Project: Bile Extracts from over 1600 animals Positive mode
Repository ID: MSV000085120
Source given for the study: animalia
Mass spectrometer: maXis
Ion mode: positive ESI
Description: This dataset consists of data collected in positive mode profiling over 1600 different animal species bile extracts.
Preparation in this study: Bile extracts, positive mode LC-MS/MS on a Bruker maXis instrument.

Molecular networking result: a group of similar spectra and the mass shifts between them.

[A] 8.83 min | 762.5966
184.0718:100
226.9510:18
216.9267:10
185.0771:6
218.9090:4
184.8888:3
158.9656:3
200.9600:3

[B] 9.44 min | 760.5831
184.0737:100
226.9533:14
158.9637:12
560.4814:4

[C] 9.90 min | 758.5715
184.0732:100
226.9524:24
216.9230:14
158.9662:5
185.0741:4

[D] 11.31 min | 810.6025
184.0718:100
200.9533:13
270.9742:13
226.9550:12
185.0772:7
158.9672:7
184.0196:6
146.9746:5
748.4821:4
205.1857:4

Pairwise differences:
B = C +H2 (2.0115)
A = B +H2 (2.0135)
D = C +C4H4 (52.0310)

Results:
B: Lipid: PC 34:1 (C42H82NO8P, [M+H]+).
C: phosphatidylcholine; PC 34:2; C42H80NO8P; [M+H]+. Sum composition; the individual chains are not resolved.
A: Lipid: PC 34:0 (C42H84NO8P, [M+H]+). Sum composition; the individual chains are not resolved.
D: Fragments are those of a phosphatidylcholine. Mass fits PC 38:4, C46H84NO8P, as [M+H]+. Only the total of carbons and double bonds is known.
